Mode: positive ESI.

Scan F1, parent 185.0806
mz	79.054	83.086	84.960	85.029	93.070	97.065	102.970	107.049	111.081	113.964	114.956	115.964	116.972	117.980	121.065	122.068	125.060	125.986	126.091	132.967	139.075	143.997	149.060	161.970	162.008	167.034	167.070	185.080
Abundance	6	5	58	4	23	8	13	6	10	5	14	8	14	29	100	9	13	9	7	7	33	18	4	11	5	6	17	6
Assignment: The ion is C9H13O4+. It comes off at 43 s.
Fragment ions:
- 79.054 C6H7+ (C3H6O4 lost)
- 83.086 C6H11+ (C3H2O4 lost)
- 85.029 C4H5O2+ (C5H8O2 lost)
- 93.070 C7H9+ (C2H4O4 lost)
- 97.065 C6H9O+ (C3H4O3 lost)
- 107.049 C7H7O+ (C2H6O3 lost)
- 111.081 C7H11O+ (C2H2O3 lost)
- 121.065 C8H9O+ (CH2O2 + H2O lost)
- 125.060 C7H9O2+ (C2H4O2 lost)
- 139.075 C8H11O2+ (CH2O2 lost)
- 149.060 C9H9O2+ (2 H2O lost)
- 167.070 C9H11O3+ (H2O lost)
- 185.080 C9H13O4+ (precursor)

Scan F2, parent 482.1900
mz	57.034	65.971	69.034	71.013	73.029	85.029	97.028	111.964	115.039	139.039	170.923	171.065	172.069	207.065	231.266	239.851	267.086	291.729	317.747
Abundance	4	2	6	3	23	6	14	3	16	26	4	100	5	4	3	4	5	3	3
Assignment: C19H32NO13+; most likely C19H28O13 as [M+NH4]+. No structure assigned. Likely class: Organooxygen compounds. It comes off at 45 s.
Ranked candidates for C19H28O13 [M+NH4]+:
- COc1cc(OC2OC(COC3OCC(O)C(O)C3O)C(O)C(O)C2O)cc(OC)c1O (in silico) (0.15)
- COc1cc(O)cc(OC)c1OC1OC(COC2OCC(O)C(O)C2O)C(O)C(O)C1O (0.08)
- other (0.77)
Fragment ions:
- 57.034 C3H5O+
- 69.034 C4H5O+
- 73.029 C3H5O2+
- 85.029 C4H5O2+
- 97.028 C5H5O2+
- 115.039 C5H7O3+
- 139.039 C7H7O3+
- 171.065 C8H11O4+
- 207.065 C11H11O4+

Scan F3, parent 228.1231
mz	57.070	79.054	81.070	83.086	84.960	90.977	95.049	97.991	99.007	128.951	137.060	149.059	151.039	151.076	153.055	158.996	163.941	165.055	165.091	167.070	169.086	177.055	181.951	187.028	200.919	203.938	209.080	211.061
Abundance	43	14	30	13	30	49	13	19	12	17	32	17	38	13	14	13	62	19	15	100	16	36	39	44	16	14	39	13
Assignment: The ion is C11H18NO4+. It comes off at 47 s.
Fragment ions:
- 57.070 C4H9+ (C7H9NO4 lost)
- 79.054 C6H7+ (C5H11NO4 lost)
- 81.070 C6H9+ (C5H9NO4 lost)
- 83.086 C6H11+ (C5H7NO4 lost)
- 95.049 C6H7O+ (C5H11NO3 lost)
- 99.007 C4H3O3+ (C7H15NO lost)
- 137.060 C8H9O2+ (C3H9NO2 lost)
- 149.059 C9H9O2+ (C2H9NO2 lost)
- 151.039 C8H7O3+ (C3H11NO lost)
- 151.076 C9H11O2+ (C2H7NO2 lost)
- 153.055 C8H9O3+ (C3H9NO lost)
- 165.055 C9H9O3+ (C2H9NO lost)
- 165.091 C10H13O2+ (CH5NO2 lost)
- 167.070 C9H11O3+ (C2H7NO lost)
- 169.086 C9H13O3+ (C2H5NO lost)

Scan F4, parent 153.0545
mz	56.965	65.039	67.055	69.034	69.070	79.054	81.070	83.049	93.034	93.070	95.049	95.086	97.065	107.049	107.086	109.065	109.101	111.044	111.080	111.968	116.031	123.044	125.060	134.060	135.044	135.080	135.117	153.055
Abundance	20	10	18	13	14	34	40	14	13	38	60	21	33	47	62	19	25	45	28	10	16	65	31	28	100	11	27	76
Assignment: C8H9O3+; most likely C8H8O3 as [M+H]+. No structure assigned. It comes off at 47 s.
Fragment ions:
- 65.039 C5H5+ (C3H4O3 lost)
- 67.055 C5H7+ (C3H2O3 lost)
- 69.034 C4H5O+ (C4H4O2 lost)
- 69.070 C5H9+ (C3O3 lost)
- 79.054 C6H7+ (C2H2O3 lost)
- 81.070 C6H9+ (C2O3 lost)
- 83.049 C5H7O+ (C3H2O2 lost)
- 93.034 C6H5O+ (C2H4O2 lost)
- 95.049 C6H7O+ (C2H2O2 lost)
- 97.065 C6H9O+ (C2O2 lost)
- 107.049 C7H7O+ (CH2O2 lost)
- 109.065 C7H9O+ (CO2 lost)
- 111.044 C6H7O2+ (C2H2O lost)
- 123.044 C7H7O2+ (CH2O lost)
- 125.060 C7H9O2+ (CO lost)
- 135.044 C8H7O2+ (H2O lost)
- 153.055 C8H9O3+ (precursor)

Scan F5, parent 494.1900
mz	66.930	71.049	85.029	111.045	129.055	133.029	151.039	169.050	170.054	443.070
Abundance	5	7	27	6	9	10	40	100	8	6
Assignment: C20H32NO13+; most likely C20H28O13 as [M+NH4]+. No structure assigned. It comes off at 47 s.
Fragment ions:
- 71.049 C4H7O+
- 85.029 C4H5O2+
- 111.045 C6H7O2+
- 129.055 C6H9O3+
- 133.029 C8H5O2+
- 151.039 C8H7O3+
- 169.050 C8H9O4+

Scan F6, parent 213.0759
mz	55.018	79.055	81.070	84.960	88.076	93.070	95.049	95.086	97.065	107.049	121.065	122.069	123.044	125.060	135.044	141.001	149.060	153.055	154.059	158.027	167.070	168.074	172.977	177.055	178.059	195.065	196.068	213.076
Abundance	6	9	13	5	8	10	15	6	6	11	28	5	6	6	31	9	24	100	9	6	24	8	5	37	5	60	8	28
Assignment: The ion is C10H13O5+. It comes off at 50 s.
Fragment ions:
- 55.018 C3H3O+ (C7H10O4 lost)
- 79.055 C6H7+ (C4H6O5 lost)
- 81.070 C6H9+ (C4H4O5 lost)
- 93.070 C7H9+ (C3H4O5 lost)
- 95.049 C6H7O+ (C4H6O4 lost)
- 95.086 C7H11+ (C3H2O5 lost)
- 97.065 C6H9O+ (C4H4O4 lost)
- 107.049 C7H7O+ (C3H6O4 lost)
- 121.065 C8H9O+ (C2H4O4 lost)
- 123.044 C7H7O2+ (C3H6O3 lost)
- 125.060 C7H9O2+ (C3H4O3 lost)
- 135.044 C8H7O2+ (C2H6O3 lost)
- 149.060 C9H9O2+ (CH2O2 + H2O lost)
- 153.055 C8H9O3+ (C2H4O2 lost)
- 167.070 C9H11O3+ (CH2O2 lost)
- 177.055 C10H9O3+ (2 H2O lost)
- 195.065 C10H11O4+ (H2O lost)
- 213.076 C10H13O5+ (precursor)

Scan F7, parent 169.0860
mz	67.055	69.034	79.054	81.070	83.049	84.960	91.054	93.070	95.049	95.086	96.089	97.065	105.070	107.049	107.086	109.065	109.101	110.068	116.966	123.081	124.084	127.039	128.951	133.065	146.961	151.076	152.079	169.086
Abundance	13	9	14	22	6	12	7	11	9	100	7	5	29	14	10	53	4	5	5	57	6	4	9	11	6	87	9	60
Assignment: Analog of Terrein (CCCC1CC(=O)C(=O)C1=O); mass difference +14.0157, +CH2. (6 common, 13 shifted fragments) Formula C9H12O3, [M+H]+. Probably one more CH2 (methylated form or homolog); the site is not known. The scaffold is a hypothesis. It comes off at 55 s.
Fragment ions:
- 67.055 C5H7+ (C4H6O3 lost)
- 69.034 C4H5O+ (C5H8O2 lost)
- 79.054 C6H7+ (C3H6O3 lost)
- 81.070 C6H9+ (C3H4O3 lost)
- 83.049 C5H7O+ (C4H6O2 lost)
- 91.054 C7H7+ (C2H6O3 lost)
- 93.070 C7H9+ (C2H4O3 lost)
- 95.049 C6H7O+ (C3H6O2 lost)
- 95.086 C7H11+ (C2H2O3 lost)
- 97.065 C6H9O+ (C3H4O2 lost)
- 105.070 C8H9+ (CH2O2 + H2O lost)
- 107.049 C7H7O+ (C2H6O2 lost)
- 107.086 C8H11+ (CH2O3 lost)
- 109.065 C7H9O+ (C2H4O2 lost)
- 123.081 C8H11O+ (CH2O2 lost)
- 133.065 C9H9O+ (2 H2O lost)
- 151.076 C9H11O2+ (H2O lost)
- 169.086 C9H13O3+ (precursor)

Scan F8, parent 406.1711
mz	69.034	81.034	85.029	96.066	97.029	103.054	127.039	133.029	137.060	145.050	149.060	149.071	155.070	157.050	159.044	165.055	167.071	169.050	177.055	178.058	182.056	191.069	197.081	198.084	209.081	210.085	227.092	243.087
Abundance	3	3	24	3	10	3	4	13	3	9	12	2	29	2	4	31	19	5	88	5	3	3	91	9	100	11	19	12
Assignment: C17H28NO10+; most likely C17H24O10 as [M+NH4]+. No structure assigned. It comes off at 57 s.
Ranked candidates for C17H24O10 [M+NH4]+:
- COc1cc(C2OC3C(OC2CO)OC(CO)C(O)C3O)cc(OC)c1O (0.07)
- COc1ccc(C2OC3C(OC2CO)OC(CO)C(O)C3O)c(OC)c1O (0.06)
- other (0.87)
Fragment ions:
- 85.029 C4H5O2+
- 97.029 C5H5O2+
- 127.039 C6H7O3+
- 133.029 C8H5O2+
- 145.050 C6H9O4+
- 149.060 C9H9O2+
- 155.070 C8H11O3+
- 165.055 C9H9O3+
- 167.071 C9H11O3+
- 169.050 C8H9O4+
- 177.055 C10H9O3+
- 197.081 C10H13O4+
- 209.081 C11H13O4+ (C6H15NO6 lost)
- 227.092 C11H15O5+ (C6H13NO5 lost)
- 243.087 C11H15O6+ (C6H13NO4 lost)

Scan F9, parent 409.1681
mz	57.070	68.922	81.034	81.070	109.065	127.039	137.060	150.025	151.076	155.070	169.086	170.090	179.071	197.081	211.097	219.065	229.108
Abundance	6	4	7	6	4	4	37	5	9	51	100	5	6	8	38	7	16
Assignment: C17H29O11+; most likely C17H28O11 as [M+H]+. No structure assigned. It comes off at 63 s.
Fragment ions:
- 57.070 C4H9+
- 81.034 C5H5O+
- 81.070 C6H9+
- 109.065 C7H9O+
- 137.060 C8H9O2+
- 151.076 C9H11O2+
- 155.070 C8H11O3+
- 169.086 C9H13O3+
- 179.071 C10H11O3+
- 197.081 C10H13O4+
- 211.097 C11H15O4+ (C6H14O7 lost)
- 219.065 C12H11O4+ (C5H18O7 lost)
- 229.108 C11H17O5+ (C6H12O6 lost)

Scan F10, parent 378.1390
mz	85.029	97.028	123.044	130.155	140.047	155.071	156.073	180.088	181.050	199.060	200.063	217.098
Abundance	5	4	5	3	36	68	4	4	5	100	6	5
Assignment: [M+NH4]+ of C15H20O10: Glucosyringic acid, COc1cc(C(=O)O)cc(OC)c1OC1OC(CO)C(O)C(O)C1O, or an isomer much like it. Likely class: Tannins. It comes off at 64 s.
Ranked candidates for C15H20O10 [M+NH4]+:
- Glucosyringic acid, COc1cc(C(=O)O)cc(OC)c1OC1OC(CO)C(O)C(O)C1O (0.40)
- Benzoic acid + 1O, 2MeO, O-Hex, COc1cc(C(=O)OC2OC(CO)C(O)C(O)C2O)cc(OC)c1O (0.12)
- other (0.48)
Fragment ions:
- 85.029 C4H5O2+
- 123.044 C7H7O2+
- 140.047 C7H8O3+•
- 155.071 C8H11O3+
- 181.050 C9H9O4+ (C6H15NO6 lost)
- 199.060 C9H11O5+ (C6H13NO5 lost)

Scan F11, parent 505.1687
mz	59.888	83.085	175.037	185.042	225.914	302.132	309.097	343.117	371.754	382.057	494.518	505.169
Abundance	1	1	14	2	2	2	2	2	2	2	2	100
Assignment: C23H30NaO11+; most likely C23H30O11 as [M+Na]+. No structure assigned. It comes off at 65 s.
Fragment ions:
- 83.085 C6H11+
- 175.037 C8H8NaO3+
- 185.042 C6H10NaO5+
- 343.117 C17H20NaO6+ (C6H10O5 lost)
- 505.169 C23H30NaO11+ (precursor)

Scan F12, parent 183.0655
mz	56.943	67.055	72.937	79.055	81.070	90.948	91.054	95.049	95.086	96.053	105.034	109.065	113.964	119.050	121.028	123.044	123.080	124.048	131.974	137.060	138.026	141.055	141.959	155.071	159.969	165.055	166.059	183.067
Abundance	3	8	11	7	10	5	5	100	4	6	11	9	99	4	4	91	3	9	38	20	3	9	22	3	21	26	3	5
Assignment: The ion is C9H11O4+. It comes off at 65 s.
Fragment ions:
- 67.055 C5H7+ (C4H4O4 lost)
- 79.055 C6H7+ (C3H4O4 lost)
- 81.070 C6H9+ (C3H2O4 lost)
- 91.054 C7H7+ (C2H4O4 lost)
- 95.049 C6H7O+ (C3H4O3 lost)
- 95.086 C7H11+ (C2O4 lost)
- 105.034 C7H5O+ (C2H6O3 lost)
- 109.065 C7H9O+ (C2H2O3 lost)
- 119.050 C8H7O+ (CH2O2 + H2O lost)
- 123.044 C7H7O2+ (C2H4O2 lost)
- 137.060 C8H9O2+ (CH2O2 lost)
- 141.055 C7H9O3+ (C2H2O lost)
- 165.055 C9H9O3+ (H2O lost)
- 183.067 C9H11O4+ (precursor)

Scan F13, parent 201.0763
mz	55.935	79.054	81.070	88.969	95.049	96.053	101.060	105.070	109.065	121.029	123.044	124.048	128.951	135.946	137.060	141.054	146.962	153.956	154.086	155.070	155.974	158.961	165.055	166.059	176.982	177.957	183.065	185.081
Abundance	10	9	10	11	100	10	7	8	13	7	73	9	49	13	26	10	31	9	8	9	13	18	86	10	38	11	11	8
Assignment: The ion is C9H13O5+. This ion alone may not settle the call. It comes off at 66 s.
Fragment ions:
- 79.054 C6H7+ (C3H6O5 lost)
- 81.070 C6H9+ (C3H4O5 lost)
- 95.049 C6H7O+ (C3H6O4 lost)
- 101.060 C5H9O2+ (C4H4O3 lost)
- 105.070 C8H9+ (CH4O5 lost)
- 109.065 C7H9O+ (C2H4O4 lost)
- 121.029 C7H5O2+ (C2H8O3 lost)
- 123.044 C7H7O2+ (C2H6O3 lost)
- 137.060 C8H9O2+ (CH2O2 + H2O lost)
- 141.054 C7H9O3+ (C2H4O2 lost)
- 155.070 C8H11O3+ (CH2O2 lost)
- 165.055 C9H9O3+ (2 H2O lost)
- 183.065 C9H11O4+ (H2O lost)

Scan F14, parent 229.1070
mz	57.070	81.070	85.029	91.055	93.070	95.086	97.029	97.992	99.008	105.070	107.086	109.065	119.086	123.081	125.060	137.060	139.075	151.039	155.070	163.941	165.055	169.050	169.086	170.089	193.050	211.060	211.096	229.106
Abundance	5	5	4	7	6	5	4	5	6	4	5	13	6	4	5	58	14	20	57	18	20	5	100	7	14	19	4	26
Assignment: C11H17O5+; most likely C11H16O5 as [M+H]+. No structure assigned. It comes off at 69 s.
Fragment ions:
- 57.070 C4H9+ (C7H8O5 lost)
- 81.070 C6H9+ (C5H8O5 lost)
- 85.029 C4H5O2+ (C7H12O3 lost)
- 91.055 C7H7+ (C4H10O5 lost)
- 93.070 C7H9+ (C4H8O5 lost)
- 95.086 C7H11+ (C4H6O5 lost)
- 97.029 C5H5O2+ (C6H12O3 lost)
- 99.008 C4H3O3+ (C7H14O2 lost)
- 105.070 C8H9+ (C3H8O5 lost)
- 107.086 C8H11+ (C3H6O5 lost)
- 109.065 C7H9O+ (C4H8O4 lost)
- 119.086 C9H11+ (C2H6O5 lost)
- 123.081 C8H11O+ (C3H6O4 lost)
- 125.060 C7H9O2+ (C4H8O3 lost)
- 137.060 C8H9O2+ (C3H8O3 lost)
- 139.075 C8H11O2+ (C3H6O3 lost)
- 151.039 C8H7O3+ (C3H10O2 lost)
- 155.070 C8H11O3+ (C3H6O2 lost)
- 165.055 C9H9O3+ (C2H8O2 lost)
- 169.050 C8H9O4+ (C3H8O lost)
- 169.086 C9H13O3+ (C2H4O2 lost)
- 211.096 C11H15O4+ (H2O lost)
- 229.106 C11H17O5+ (precursor)

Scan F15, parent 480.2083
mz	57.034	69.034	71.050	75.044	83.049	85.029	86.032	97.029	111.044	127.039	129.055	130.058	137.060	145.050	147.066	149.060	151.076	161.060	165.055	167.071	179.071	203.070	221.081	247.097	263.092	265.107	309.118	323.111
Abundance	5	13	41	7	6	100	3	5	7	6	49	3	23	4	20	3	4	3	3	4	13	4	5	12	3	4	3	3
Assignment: Level 2: Verbasoside | C20H30O12 | [M+NH4]+ | CC1OC(OC2C(O)C(CO)OC(OCCc3ccc(O)c(O)c3)C2O)C(O)C(O)C1O No standard was run, so an isomer is possible. Compound class: Organic oxygen compounds > Organooxygen compounds. It comes off at 71 s.
Fragment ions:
- 69.034 C4H5O+
- 71.050 C4H7O+
- 75.044 C3H7O2+
- 83.049 C5H7O+
- 85.029 C4H5O2+
- 97.029 C5H5O2+
- 111.044 C6H7O2+
- 127.039 C6H7O3+
- 129.055 C6H9O3+
- 137.060 C8H9O2+
- 145.050 C6H9O4+
- 147.066 C6H11O4+
- 167.071 C9H11O3+
- 179.071 C10H11O3+
- 203.070 C12H11O3+
- 221.081 C12H13O4+
- 247.097 C14H15O4+
- 263.092 C14H15O5+

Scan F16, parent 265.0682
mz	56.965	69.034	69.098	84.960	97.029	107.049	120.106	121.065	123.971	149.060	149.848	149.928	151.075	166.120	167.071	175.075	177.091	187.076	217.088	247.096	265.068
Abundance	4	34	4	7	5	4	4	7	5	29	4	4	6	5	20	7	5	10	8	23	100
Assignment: The ion is C11H14NaO6+. This ion alone may not settle the call. It comes off at 74 s.
Fragment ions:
- 69.034 C4H5O+ (C7H9NaO5 lost)
- 97.029 C5H5O2+ (C6H9NaO4 lost)
- 107.049 C7H7O+ (C4H7NaO5 lost)
- 121.065 C8H9O+ (C3H5NaO5 lost)
- 149.060 C9H9O2+ (C2H5NaO4 lost)
- 151.075 C9H11O2+ (C2H3NaO4 lost)
- 167.071 C9H11O3+ (C2H3NaO3 lost)
- 265.068 C11H14NaO6+ (precursor)

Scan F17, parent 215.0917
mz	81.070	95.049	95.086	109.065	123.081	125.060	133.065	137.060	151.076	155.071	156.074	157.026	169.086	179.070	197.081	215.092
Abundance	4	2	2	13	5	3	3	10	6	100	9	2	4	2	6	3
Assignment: C10H15O5+; most likely C10H14O5 as [M+H]+. No structure assigned. It comes off at 77 s.
Fragment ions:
- 81.070 C6H9+ (C4H6O5 lost)
- 109.065 C7H9O+ (C3H6O4 lost)
- 123.081 C8H11O+ (C2H4O4 lost)
- 137.060 C8H9O2+ (C2H6O3 lost)
- 151.076 C9H11O2+ (CH2O2 + H2O lost)
- 155.071 C8H11O3+ (C2H4O2 lost)
- 197.081 C10H13O4+ (H2O lost)
- 215.092 C10H15O5+ (precursor)

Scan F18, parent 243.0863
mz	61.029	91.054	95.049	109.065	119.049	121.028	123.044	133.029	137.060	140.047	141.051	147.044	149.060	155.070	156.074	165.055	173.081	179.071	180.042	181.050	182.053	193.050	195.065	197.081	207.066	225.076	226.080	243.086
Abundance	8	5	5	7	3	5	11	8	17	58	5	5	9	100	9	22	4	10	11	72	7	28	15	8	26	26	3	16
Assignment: C11H15O6+; most likely C11H14O6 as [M+H]+. No structure assigned. Likely class: Organooxygen compounds. It comes off at 78 s.
Ranked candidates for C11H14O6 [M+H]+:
- 2,3-dihydroxy-1-(4-hydroxy-3,5-dimethoxyphenyl)propan-1-one, COc1cc(C(=O)C(O)CO)cc(OC)c1O (0.48)
- methyl 2-hydroxy-2-(4-hydroxy-3,5-dimethoxyphenyl)acetate, COC(=O)C(O)c1cc(OC)c(O)c(OC)c1 (0.04)
- other (0.48)
Fragment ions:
- 61.029 C2H5O2+ (C9H10O4 lost)
- 91.054 C7H7+ (C4H8O6 lost)
- 95.049 C6H7O+ (C5H8O5 lost)
- 109.065 C7H9O+ (C4H6O5 lost)
- 121.028 C7H5O2+ (C4H10O4 lost)
- 123.044 C7H7O2+ (C4H8O4 lost)
- 133.029 C8H5O2+ (C3H10O4 lost)
- 137.060 C8H9O2+ (C3H6O4 lost)
- 140.047 C7H8O3+•
- 147.044 C9H7O2+ (C2H8O4 lost)
- 149.060 C9H9O2+ (C2H6O4 lost)
- 155.070 C8H11O3+ (C3H4O3 lost)
- 165.055 C9H9O3+ (C2H6O3 lost)
- 179.071 C10H11O3+ (CH2O2 + H2O lost)
- 180.042 C9H8O4+•
- 181.050 C9H9O4+ (C2H6O2 lost)
- 193.050 C10H9O4+ (CH6O2 lost)
- 195.065 C10H11O4+ (CH4O2 lost)
- 197.081 C10H13O4+ (CH2O2 lost)
- 207.066 C11H11O4+ (2 H2O lost)
- 225.076 C11H13O5+ (H2O lost)
- 243.086 C11H15O6+ (precursor)

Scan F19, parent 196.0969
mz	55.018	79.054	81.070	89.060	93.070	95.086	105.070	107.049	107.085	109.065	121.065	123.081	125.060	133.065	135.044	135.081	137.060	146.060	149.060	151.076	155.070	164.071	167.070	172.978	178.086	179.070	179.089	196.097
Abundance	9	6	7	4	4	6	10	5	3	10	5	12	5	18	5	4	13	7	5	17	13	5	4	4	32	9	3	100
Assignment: The ion is C10H14NO3+. It comes off at 78 s.
Fragment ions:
- 55.018 C3H3O+ (C7H11NO2 lost)
- 79.054 C6H7+ (C4H7NO3 lost)
- 81.070 C6H9+ (C4H5NO3 lost)
- 89.060 C4H9O2+ (C6H5NO lost)
- 93.070 C7H9+ (C3H5NO3 lost)
- 95.086 C7H11+ (C3H3NO3 lost)
- 105.070 C8H9+ (C2H5NO3 lost)
- 107.049 C7H7O+ (C3H7NO2 lost)
- 107.085 C8H11+ (C2H3NO3 lost)
- 109.065 C7H9O+ (C3H5NO2 lost)
- 121.065 C8H9O+ (C2H5NO2 lost)
- 123.081 C8H11O+ (C2H3NO2 lost)
- 125.060 C7H9O2+ (C3H5NO lost)
- 133.065 C9H9O+ (CH5NO2 lost)
- 135.044 C8H7O2+ (C2H7NO lost)
- 135.081 C9H11O+ (CH3NO2 lost)
- 137.060 C8H9O2+ (C2H5NO lost)
- 146.060 C9H8NO+ (CH6O2 lost)
- 149.060 C9H9O2+ (CH5NO lost)
- 151.076 C9H11O2+ (CH3NO lost)
- 155.070 C8H11O3+ (C2H3N lost)
- 164.071 C9H10NO2+ (CH4O lost)
- 167.070 C9H11O3+ (CH3N lost)
- 178.086 C10H12NO2+ (H2O lost)
- 179.070 C10H11O3+ (NH3 lost)
- 196.097 C10H14NO3+ (precursor)

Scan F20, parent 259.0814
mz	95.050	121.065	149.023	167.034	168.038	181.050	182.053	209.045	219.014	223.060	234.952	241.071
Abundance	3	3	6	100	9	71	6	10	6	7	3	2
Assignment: C11H15O7+; most likely C11H14O7 as [M+H]+. No structure assigned. It comes off at 79 s.
Fragment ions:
- 149.023 C8H5O3+ (C3H10O4 lost)
- 167.034 C8H7O4+ (C3H8O3 lost)
- 181.050 C9H9O4+ (C2H6O3 lost)
- 209.045 C10H9O5+ (CH6O2 lost)
- 223.060 C11H11O5+ (2 H2O lost)

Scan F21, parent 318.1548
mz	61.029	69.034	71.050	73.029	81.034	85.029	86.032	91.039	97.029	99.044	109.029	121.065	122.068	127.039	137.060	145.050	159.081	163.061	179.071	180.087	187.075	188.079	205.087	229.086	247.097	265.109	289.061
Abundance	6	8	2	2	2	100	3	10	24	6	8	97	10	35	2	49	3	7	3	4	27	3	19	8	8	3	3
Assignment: Salidroside, C14H20O7, [M+NH4]+, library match (level 2). SMILES OCC1OC(OCCc2ccc(O)cc2)C(O)C(O)C1O Alternative with the same formula: 2-[4-(2-hydroxyethyl)phenoxy]-6-(hydroxymethyl)oxane-3,4,5-triol (OCCc1ccc(OC2OC(CO)C(O)C(O)C2O)cc1). Compound class: Organic oxygen compounds / Organooxygen compounds. It comes off at 81 s.
Fragment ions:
- 61.029 C2H5O2+
- 69.034 C4H5O+
- 71.050 C4H7O+
- 73.029 C3H5O2+
- 81.034 C5H5O+
- 85.029 C4H5O2+
- 91.039 C3H7O3+
- 97.029 C5H5O2+
- 99.044 C5H7O2+
- 109.029 C6H5O2+
- 121.065 C8H9O+ (C6H15NO6 lost)
- 127.039 C6H7O3+ (C8H17NO4 lost)
- 145.050 C6H9O4+ (C8H15NO3 lost)
- 159.081 C11H11O+ (C3H13NO6 lost)
- 163.061 C6H11O5+ (C8H13NO2 lost)
- 187.075 C12H11O2+ (C2H13NO5 lost)
- 205.087 C12H13O3+ (C2H11NO4 lost)
- 229.086 C14H13O3+ (H11NO4 lost)
- 247.097 C14H15O4+ (H9NO3 lost)

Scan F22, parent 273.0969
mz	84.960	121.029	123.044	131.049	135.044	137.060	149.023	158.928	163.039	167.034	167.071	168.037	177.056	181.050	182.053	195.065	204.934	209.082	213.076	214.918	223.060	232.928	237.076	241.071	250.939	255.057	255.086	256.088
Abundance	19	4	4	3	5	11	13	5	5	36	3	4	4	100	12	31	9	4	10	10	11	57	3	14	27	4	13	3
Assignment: C12H17O7+; most likely C12H16O7 as [M+H]+. No structure assigned. It comes off at 82 s.
Fragment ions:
- 135.044 C8H7O2+ (C4H10O5 lost)
- 137.060 C8H9O2+ (C4H8O5 lost)
- 149.023 C8H5O3+ (C4H12O4 lost)
- 163.039 C9H7O3+ (C3H10O4 lost)
- 167.034 C8H7O4+ (C4H10O3 lost)
- 181.050 C9H9O4+ (C3H8O3 lost)
- 195.065 C10H11O4+ (C2H6O3 lost)
- 213.076 C10H13O5+ (C2H4O2 lost)
- 223.060 C11H11O5+ (CH6O2 lost)
- 241.071 C11H13O6+ (CH4O lost)
- 255.086 C12H15O6+ (H2O lost)

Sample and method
Acquired on: Q Exactive
Run type: medium control
Material: bedding
Title: ONR RatStudy
Keywords: Sleep Deprivation
